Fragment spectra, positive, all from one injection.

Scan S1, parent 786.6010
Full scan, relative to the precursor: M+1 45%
184.074   100 C5H15NO4P+
185.079   4
Result: The ion is C44H85NO8P+. Class: Glycerophospholipids. Confidence 0.96. Elutes at 4.7 min. Energy setting: 20.

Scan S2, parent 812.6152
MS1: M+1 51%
184.073   100 C5H15NO4P+
185.079   7
205.127   6
812.609   27 C46H87NO8P+ precursor
Result: phosphatidylcholine; PC 38:3; C46H86NO8P; [M+H]+. Elutes at 4.7 min. Energy setting: 20.

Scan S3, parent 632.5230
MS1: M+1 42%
121.104   13
261.223   18 C18H29O+
335.252   41
335.266   42
336.260   16
337.275   100 C21H37O3+
338.245   15
338.274   24
597.470   22
597.491   19 C39H65O4+ (loss of H2O + NH3)
Result: The ion is C39H70NO5+. Confidence 0.99. Elutes at 4.7 min. Energy setting: 20.

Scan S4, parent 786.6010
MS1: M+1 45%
184.075   100 C12H10NO+
185.079   5
786.589   31
Result: Lipid: PC 36:2 (C44H84NO8P, [M+H]+). Elutes at 4.7 min. Energy setting: 20.

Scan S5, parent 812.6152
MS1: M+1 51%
184.075   100
185.081   5 C9H13O4+
812.619   29 C46H87NO8P+ precursor
Result: Ion C46H87NO8P+, likely [M+H]+ of C46H86NO8P; structure open. Class: Glycerophospholipids. Confidence 0.95. Elutes at 4.7 min. Energy setting: 20.

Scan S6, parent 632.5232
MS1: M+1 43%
109.102   17 C8H13+
119.086   10 C9H11+
121.100   13 C9H13+
261.221   15 C18H29O+
335.257   81 C21H35O3+
336.261   14
337.274   100 C21H37O3+
338.285   26 C24H36N+
597.486   39 C39H65O4+ (loss of H2O + NH3)
615.496   16 C39H67O5+ (loss of NH3)
Result: The ion is C39H70NO5+. Class: Glycerolipids. Confidence 0.99. Elutes at 4.7 min. Energy setting: 20.

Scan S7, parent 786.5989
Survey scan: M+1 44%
184.073   100 C5H15NO4P+
786.597   22 C44H85NO8P+ precursor
Result: Level 3: PC 36:2 | C44H84NO8P | [M+H]+. Elutes at 4.7 min. Energy setting: 20.

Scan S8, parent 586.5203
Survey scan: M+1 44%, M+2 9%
306.278   100 C20H36NO+
307.277   25
307.290   9
324.292   19 C20H38NO2+
325.277   5
Result: Ion C38H68NO3+, likely [M+H]+ of C38H67NO3; structure open. Class: Fatty Acyls. Confidence 0.93. Elutes at 4.7 min. Energy setting: 20.
Ranked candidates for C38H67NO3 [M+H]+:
  CCCCCC=CCC=CCCCCCCCC(=O)NCCOC(=O)CCCCCCCC=CCC=CCCCCC (in silico), p=0.18
  CCCCCC=CCC=CCCCCCCCC(=O)N(CCO)C(=O)CCCCCCCC=CCC=CCCCCC, p=0.04
  none of these, p=0.78

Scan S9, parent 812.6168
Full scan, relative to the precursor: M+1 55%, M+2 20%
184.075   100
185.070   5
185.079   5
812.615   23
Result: Level 3: PC 38:3 | C46H86NO8P | [M+H]+. Elutes at 4.7 min. Energy setting: 20.

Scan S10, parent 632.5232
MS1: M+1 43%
109.100   13 C8H13+
121.103   18
335.257   100 C21H35O3+
336.262   37
337.275   96 C21H37O3+
338.273   33
597.469   46
597.496   35
598.487   22 C38H64NO4+ (loss of CH6O)
615.497   15 C39H67O5+ (loss of NH3)
Result: The ion is C39H70NO5+. Class: Glycerolipids. Confidence 0.99. Elutes at 4.7 min. Energy setting: 20.

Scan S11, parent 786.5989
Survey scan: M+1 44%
184.074   100 C5H15NO4P+
185.079   4
786.596   23 C44H85NO8P+ precursor
Result: Fragments are those of a phosphatidylcholine. Mass fits PC 36:2, C44H84NO8P, as [M+H]+. Elutes at 4.7 min. Energy setting: 20.

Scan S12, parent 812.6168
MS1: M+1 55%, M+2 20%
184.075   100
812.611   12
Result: [M+H]+ of PC 38:3, C46H86NO8P (rule-based lipid annotation). Elutes at 4.7 min. Energy setting: 20.

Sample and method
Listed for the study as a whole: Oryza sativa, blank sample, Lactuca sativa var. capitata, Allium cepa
Mass spectrometer: Waters Xevo G2 Q-Tof
Run details: tissue: Endosperm; organism: Triticum aestivum; cultivar: Nanbu komugi
Project: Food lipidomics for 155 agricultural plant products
